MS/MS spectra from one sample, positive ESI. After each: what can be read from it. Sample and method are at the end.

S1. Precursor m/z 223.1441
> 55.055:303 C4H7+
> 58.066:30
> 59.050:50 C3H7O+
> 83.049:135 C5H7O+
> 101.060:696 C5H9O2+
> 102.063:41
> 119.049:33
> 120.081:147 C8H10N+
> 123.092:880 C7H11N2+
> 124.095:66
> 128.070:18
> 149.023:34
> 155.975:40
> 163.039:18
> 165.055:22
> 176.107:52 C11H14NO+ (CH5NO lost)
> 177.956:29
> 178.123:22
> 200.972:42
> 223.144:1000 C12H19N2O2+ (precursor)
-> The ion is C12H19N2O2+. tR 0.8 min.

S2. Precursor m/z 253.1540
> 55.055:112 C4H7+
> 70.065:225 C4H8N+
> 72.081:134 C4H10N+
> 83.049:55 C5H7O+
> 84.081:346 C5H10N+
> 86.096:282 C5H12N+
> 98.097:44 C6H12N+
> 101.060:193 C5H9O2+
> 104.107:142 C5H14NO+
> 110.071:44
> 112.076:99 C6H10NO+
> 122.096:50 C8H12N+
> 124.076:50 C7H10NO+
> 129.102:46 C6H13N2O+
> 130.086:52 C6H12NO2+
> 135.091:57 C8H11N2+
> 140.069:55
> 148.112:475 C10H14N+
> 149.107:57 C9H13N2+
> 153.103:276 C8H13N2O+
> 158.117:51 C8H16NO2+ (C5H5NO lost)
> 193.097:162 C10H13N2O2+ (C3H8O lost)
> 195.113:135 C10H15N2O2+ (C3H6O lost)
> 206.165:43
> 207.149:43 C12H19N2O+ (CH2O2 lost)
> 208.096:44 C11H14NO3+ (C2H7N lost)
> 208.985:49
> 253.154:1000 C13H21N2O3+ (precursor)
-> Best formula C13H20N2O3 as [M+H]+; not identified further. tR 0.8 min.

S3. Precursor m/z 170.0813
> 55.055:126 C4H7+
> 56.965:121
> 69.070:302 C5H9+
> 72.045:294 C3H6NO+ (C5H6O2 lost)
> 79.054:146 C6H7+ (C2H5NO3 lost)
> 81.070:213 C6H9+ (C2H3NO3 lost)
> 83.086:173 C6H11+ (C2HNO3 lost)
> 88.953:137
> 89.071:444
> 93.070:215 C7H9+ (CH3NO3 lost)
> 95.086:218 C7H11+ (CHNO3 lost)
> 97.065:169 C6H9O+ (C2H3NO2 lost)
> 107.049:123 C7H7O+ (CH5NO2 lost)
> 107.086:215
> 107.960:577
> 109.065:176 C7H9O+ (CH3NO2 lost)
> 110.060:627 C6H8NO+ (C2H4O2 lost)
> 111.044:198 C6H7O2+ (C2H5NO lost)
> 111.081:131 C7H11O+ (CHNO2 lost)
> 123.080:120
> 124.076:746 C7H10NO+ (CH2O2 lost)
> 125.060:189 C7H9O2+ (CH3NO lost)
> 125.096:118
> 128.951:367
> 141.074:125
> 146.961:244
> 152.071:577 C8H10NO2+ (H2O lost)
> 170.081:1000 C8H12NO3+ (precursor)
-> The ion is C8H12NO3+. tR 0.9 min.

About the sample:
Sample origin: Rattus norvegicus
Instrument: Q Exactive
Sample metadata: material: feces
Project: ONR RatStudy
Accession: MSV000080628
